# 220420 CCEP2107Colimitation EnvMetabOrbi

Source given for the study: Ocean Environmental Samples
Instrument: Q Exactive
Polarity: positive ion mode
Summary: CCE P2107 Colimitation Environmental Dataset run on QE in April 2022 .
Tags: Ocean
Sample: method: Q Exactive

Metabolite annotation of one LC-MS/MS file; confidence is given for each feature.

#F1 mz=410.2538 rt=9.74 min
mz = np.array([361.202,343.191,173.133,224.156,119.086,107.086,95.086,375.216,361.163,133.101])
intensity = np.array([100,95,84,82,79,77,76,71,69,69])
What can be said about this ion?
C22H36NO6+; most likely C22H32O6 as [M+NH4]+. No structure assigned.
Peak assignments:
95.086 C7H11+
107.086 C8H11+
119.086 C9H11+
133.101 C10H13+
173.133 C13H17+
224.156 C17H20+•
343.191 C21H27O4+ (CH9NO2 lost)
361.202 C21H29O5+ (CH7NO lost)
375.216 C22H31O5+ (H2O + NH3 lost)

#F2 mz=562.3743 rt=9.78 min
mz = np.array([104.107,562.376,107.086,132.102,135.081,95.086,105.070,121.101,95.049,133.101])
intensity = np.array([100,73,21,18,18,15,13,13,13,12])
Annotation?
Ion formula probably C32H52NO7+.
Peak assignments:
95.049 C6H7O+
95.086 C7H11+
104.107 C5H14NO+
105.070 C8H9+
107.086 C8H11+
121.101 C9H13+
132.102 C6H14NO2+
133.101 C10H13+
135.081 C9H11O+
562.376 precursor

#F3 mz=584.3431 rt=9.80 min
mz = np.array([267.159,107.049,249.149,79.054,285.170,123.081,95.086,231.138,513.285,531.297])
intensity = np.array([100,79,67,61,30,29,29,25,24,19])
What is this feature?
C30H50NO10+; most likely C30H46O10 as [M+NH4]+. No structure assigned.
Peak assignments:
79.054 C6H7+
95.086 C7H11+
107.049 C7H7O+
123.081 C8H11O+
231.138 C15H19O2+
249.149 C15H21O3+
267.159 C15H23O4+
285.170 C15H25O5+
513.285 C30H41O7+ (H9NO3 lost)
531.297 C30H43O8+ (2 H2O + NH3 lost)

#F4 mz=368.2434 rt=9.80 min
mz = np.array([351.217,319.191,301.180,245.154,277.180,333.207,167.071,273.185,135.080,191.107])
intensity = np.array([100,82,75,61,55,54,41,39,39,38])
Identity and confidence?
C20H34NO5+; most likely C20H30O5 as [M+NH4]+. No structure assigned.
Peak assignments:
135.080 C9H11O+
167.071 C9H11O3+
191.107 C12H15O2+
273.185 C18H25O2+ (C2H9NO3 lost)
277.180 C17H25O3+ (C3H9NO2 lost)
301.180 C19H25O3+ (CH9NO2 lost)
319.191 C19H27O4+ (CH7NO lost)
333.207 C20H29O4+ (H2O + NH3 lost)
351.217 C20H31O5+ (NH3 lost)

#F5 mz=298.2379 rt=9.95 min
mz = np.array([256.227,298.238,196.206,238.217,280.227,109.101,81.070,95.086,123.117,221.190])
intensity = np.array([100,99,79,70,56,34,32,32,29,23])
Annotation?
Ion formula C17H32NO3+; adduct and structure open.
Peak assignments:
81.070 C6H9+
95.086 C7H11+
109.101 C8H13+
123.117 C9H15+
196.206 C13H26N+
221.190 C15H25O+ (C2H7NO2 lost)
238.217 C15H28NO+ (C2H4O2 lost)
256.227 C15H30NO2+ (C2H2O lost)
280.227 C17H30NO2+ (H2O lost)
298.238 precursor

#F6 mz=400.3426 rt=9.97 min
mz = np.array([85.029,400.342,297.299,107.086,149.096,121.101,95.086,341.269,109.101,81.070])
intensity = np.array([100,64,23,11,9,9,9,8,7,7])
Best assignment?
Ion formula C23H46NO4+; adduct and structure open.
Peak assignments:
81.070 C6H9+
85.029 C4H5O2+
95.086 C7H11+
107.086 C8H11+
109.101 C8H13+
121.101 C9H13+
149.096 C10H13O+
341.269 C20H37O4+ (C3H9N lost)
400.342 precursor

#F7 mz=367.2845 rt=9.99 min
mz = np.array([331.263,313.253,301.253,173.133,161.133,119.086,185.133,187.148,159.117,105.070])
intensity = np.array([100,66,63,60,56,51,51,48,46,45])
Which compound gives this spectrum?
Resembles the [M+H]+ spectrum of 5-trans U-46619 (CCCCCC(O)C=CC1C2CC(CO2)C1CC=CCCCC(=O)O, m/z 351.2530); the precursor differs by +CH4. Ion C22H39O4+, neutral C22H38O4. The scaffold is a hypothesis.
Peak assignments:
105.070 C8H9+
119.086 C9H11+
159.117 C12H15+
161.133 C12H17+
173.133 C13H17+
185.133 C14H17+
187.148 C14H19+
313.253 C22H33O+ (3 H2O lost)
331.263 C22H35O2+ (2 H2O lost)

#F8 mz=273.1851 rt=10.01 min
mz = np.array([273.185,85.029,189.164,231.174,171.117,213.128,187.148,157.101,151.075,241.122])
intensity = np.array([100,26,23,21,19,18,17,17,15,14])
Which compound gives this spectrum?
Ion formula C18H25O2+; adduct and structure open.
Peak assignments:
85.029 C4H5O2+
151.075 C9H11O2+
157.101 C12H13+
171.117 C13H15+
187.148 C14H19+ (C4H6O2 lost)
189.164 C14H21+ (C4H4O2 lost)
213.128 C15H17O+ (C3H8O lost)
231.174 C16H23O+ (C2H2O lost)
273.185 precursor

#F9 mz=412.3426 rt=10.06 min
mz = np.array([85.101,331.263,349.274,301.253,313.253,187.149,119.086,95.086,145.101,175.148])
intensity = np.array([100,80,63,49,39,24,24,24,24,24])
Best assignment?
Ion formula C24H46NO4+; adduct and structure open.
Peak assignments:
85.101 C6H13+
95.086 C7H11+
119.086 C9H11+
145.101 C11H13+
175.148 C13H19+
187.149 C14H19+
301.253 C21H33O+
313.253 C22H33O+ (C2H13NO3 lost)
331.263 C22H35O2+ (C2H11NO2 lost)
349.274 C22H37O3+ (C2H9NO lost)

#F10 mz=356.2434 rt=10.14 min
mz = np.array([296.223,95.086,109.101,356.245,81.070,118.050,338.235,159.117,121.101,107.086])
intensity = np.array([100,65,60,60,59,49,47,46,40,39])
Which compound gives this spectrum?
Ion formula C19H34NO5+; adduct and structure open.
Peak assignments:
81.070 C6H9+
95.086 C7H11+
107.086 C8H11+
109.101 C8H13+
118.050 C4H8NO3+
121.101 C9H13+
159.117 C12H15+
296.223 C17H30NO3+ (C2H4O2 lost)
356.245 precursor

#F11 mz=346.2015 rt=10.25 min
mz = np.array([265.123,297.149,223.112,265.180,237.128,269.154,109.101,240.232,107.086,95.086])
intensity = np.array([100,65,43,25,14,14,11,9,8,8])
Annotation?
C20H28NO4+; most likely C20H24O4 as [M+NH4]+. No structure assigned.
Peak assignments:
95.086 C7H11+
107.086 C8H11+
109.101 C8H13+
237.128 C17H17O+
265.123 C18H17O2+ (C2H11NO2 lost)
265.180 C16H25O3+ (C4H3NO lost)
269.154 C18H21O2+ (C2H7NO2 lost)
297.149 C19H21O3+ (CH7NO lost)

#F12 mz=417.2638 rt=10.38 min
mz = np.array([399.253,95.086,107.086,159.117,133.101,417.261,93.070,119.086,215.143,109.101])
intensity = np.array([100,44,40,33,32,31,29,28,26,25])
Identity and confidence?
Ion formula C25H37O5+; adduct and structure open.
Peak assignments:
93.070 C7H9+
95.086 C7H11+
107.086 C8H11+
109.101 C8H13+
119.086 C9H11+
133.101 C10H13+
159.117 C12H15+
215.143 C15H19O+
399.253 C25H35O4+ (H2O lost)
417.261 precursor
